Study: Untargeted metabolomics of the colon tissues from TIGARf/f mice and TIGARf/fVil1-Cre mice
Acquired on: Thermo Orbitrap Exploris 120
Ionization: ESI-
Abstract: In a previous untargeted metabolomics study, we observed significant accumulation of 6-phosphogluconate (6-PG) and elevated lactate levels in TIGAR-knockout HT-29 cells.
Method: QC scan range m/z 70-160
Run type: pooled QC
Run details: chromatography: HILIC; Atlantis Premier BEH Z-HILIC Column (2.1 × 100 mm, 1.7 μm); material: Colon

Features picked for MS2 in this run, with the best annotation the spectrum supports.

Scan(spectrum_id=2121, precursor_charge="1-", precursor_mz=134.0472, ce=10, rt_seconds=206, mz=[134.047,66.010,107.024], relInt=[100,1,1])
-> The ion is C5H4N5-. Estimated probability 1.00.

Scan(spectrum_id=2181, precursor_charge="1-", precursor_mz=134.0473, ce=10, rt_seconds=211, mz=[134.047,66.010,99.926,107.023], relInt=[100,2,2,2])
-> The ion is C5H4N5-. Estimated probability 0.93.

Scan(spectrum_id=2216, precursor_charge="1-", precursor_mz=83.0251, ce=40, rt_seconds=215, mz=[83.025,68.002,75.946,55.018], relInt=[100,5,1,1], annotation=["C3H3N2O- precursor","C2N2O-•","",""])
-> Likely formula C3H4N2O ([M-H]-, ion C3H3N2O-). Estimated probability 0.97.
Structure candidates for C3H4N2O [M-H]-, most likely first: 0.25 1,3-Dihydroimidazol-2-one, O=c1[nH]cc[nH]1; 0.75 something else

Scan(spectrum_id=2289, precursor_charge="1-", precursor_mz=112.0153, ce=40, rt_seconds=221, mz=[68.002,112.016,69.010,58.030], relInt=[100,86,19,14], annotation=["C2N2O-•","C3H2N3O2- precursor","C2HN2O- loss of HNCO",""])
-> Likely formula C3H3N3O2 ([M-H]-, ion C3H2N3O2-). Estimated probability 0.98.

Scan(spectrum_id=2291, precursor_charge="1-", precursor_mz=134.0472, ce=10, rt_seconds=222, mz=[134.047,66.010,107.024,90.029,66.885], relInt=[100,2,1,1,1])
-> The ion is C5H4N5-. Estimated probability 0.95.

Scan(spectrum_id=2309, precursor_charge="1-", precursor_mz=112.0517, ce=40, rt_seconds=223, mz=[112.052,68.002,69.009,110.037,58.030], relInt=[100,6,1,1,1], annotation=["C4H6N3O- precursor","C2N2O-•","C2HN2O- loss of C2H5N","","C2H4NO- loss of C2H2N2"])
-> Likely formula C4H7N3O ([M-H]-, ion C4H6N3O-). Estimated probability 0.99.
Structure candidates for C4H7N3O [M-H]-, most likely first: 0.16 Creatinine, CN1CC(=O)NC1=N; 0.16 3-cyano-1,1-dimethylurea, CN(C)C(=O)NC#N; 0.68 something else

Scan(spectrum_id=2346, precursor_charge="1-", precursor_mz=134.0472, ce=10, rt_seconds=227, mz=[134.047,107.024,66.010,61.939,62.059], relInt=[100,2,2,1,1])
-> The ion is C5H4N5-. Estimated probability 1.00.

Scan(spectrum_id=2401, precursor_charge="1-", precursor_mz=134.0472, ce=10, rt_seconds=232, mz=[134.047,107.024,66.010,107.036], relInt=[100,2,2,1], annotation=["C5H4N5- precursor","","","C4H3N4- loss of HCN"])
-> The ion is C5H4N5-. Estimated probability 1.00.

Scan(spectrum_id=2423, precursor_charge="1-", precursor_mz=92.0254, ce=40, rt_seconds=234, mz=[92.025,65.014,66.010,53.987], relInt=[100,50,49,9], annotation=["C4H2N3- precursor","C3HN2- loss of HCN","",""])
-> Likely formula C4H3N3 ([M-H]-, ion C4H2N3-). Estimated probability 0.91.

Scan(spectrum_id=2469, precursor_charge="1-", precursor_mz=112.0153, ce=40, rt_seconds=238, mz=[68.002,112.016,69.010], relInt=[100,62,18], annotation=["C2N2O-•","C3H2N3O2- precursor","C2HN2O- loss of HNCO"])
-> Likely formula C3H3N3O2 ([M-H]-, ion C3H2N3O2-). Estimated probability 0.98.

Scan(spectrum_id=2479, precursor_charge="1-", precursor_mz=112.0517, ce=40, rt_seconds=239, mz=[112.052,68.002,58.030,69.010,80.103,101.132,87.052], relInt=[100,6,1,1,1,1,1], annotation=["C4H6N3O- precursor","C2N2O-•","C2H4NO- loss of C2H2N2","C2HN2O- loss of C2H5N","","",""])
-> Likely formula C4H7N3O ([M-H]-, ion C4H6N3O-). Estimated probability 0.96.
Structure candidates for C4H7N3O [M-H]-, most likely first: 0.16 Creatinine, CN1CC(=O)NC1=N; 0.16 3-cyano-1,1-dimethylurea, CN(C)C(=O)NC#N; 0.68 something else

Scan(spectrum_id=2482, precursor_charge="1-", precursor_mz=124.0073, ce=30, rt_seconds=239, mz=[124.007,79.957,106.982], relInt=[100,32,3], annotation=["C2H6NO3S- precursor","","C2H3O3S- loss of NH3"])
-> Best structure, with high confidence: Taurine, NCCS(=O)(=O)O (C2H7NO3S, [M-H]-). Likely class: Organic sulfonic acids and derivatives. Estimated probability 0.93.
Structure candidates for C2H7NO3S [M-H]-, most likely first: 0.93 Taurine, NCCS(=O)(=O)O; 0.07 something else

Scan(spectrum_id=2511, precursor_charge="1-", precursor_mz=134.0472, ce=10, rt_seconds=242, mz=[134.047,107.036,107.024,85.024,57.973,66.010,123.868], relInt=[100,1,1,1,1,1,1], annotation=["C5H4N5- precursor","C4H3N4- loss of HCN","","","","",""])
-> The ion is C5H4N5-. Estimated probability 1.00.

Scan(spectrum_id=2543, precursor_charge="1-", precursor_mz=112.0516, ce=40, rt_seconds=245, mz=[112.052,68.002,68.996,58.030,88.915], relInt=[100,5,1,1,1], annotation=["C4H6N3O- precursor","C2N2O-•","","C2H4NO- loss of C2H2N2",""])
-> Likely formula C4H7N3O ([M-H]-, ion C4H6N3O-). Estimated probability 0.96.
Structure candidates for C4H7N3O [M-H]-, most likely first: 0.10 3-cyano-1,1-dimethylurea, CN(C)C(=O)NC#N; 0.10 Creatinine, CN1CC(=O)NC1=N; 0.80 something else

Scan(spectrum_id=2554, precursor_charge="1-", precursor_mz=112.0153, ce=40, rt_seconds=246, mz=[68.002,112.016,58.030], relInt=[100,83,17], annotation=["C2N2O-•","C3H2N3O2- precursor",""])
-> Likely formula C3H3N3O2 ([M-H]-, ion C3H2N3O2-). Estimated probability 0.98.

Scan(spectrum_id=2562, precursor_charge="1-", precursor_mz=130.0873, ce=20, rt_seconds=247, mz=[130.087,88.040,61.988,57.019], relInt=[100,32,8,6], annotation=["C6H12NO2- precursor","C3H6NO2- loss of C3H6","",""])
-> The ion is C6H12NO2-. Estimated probability 0.99.

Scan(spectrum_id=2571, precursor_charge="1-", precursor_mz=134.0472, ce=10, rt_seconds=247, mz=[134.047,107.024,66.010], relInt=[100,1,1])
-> The ion is C5H4N5-. Estimated probability 1.00.

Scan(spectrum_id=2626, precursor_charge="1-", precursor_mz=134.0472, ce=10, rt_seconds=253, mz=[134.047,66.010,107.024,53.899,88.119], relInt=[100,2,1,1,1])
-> The ion is C5H4N5-. Estimated probability 0.99.
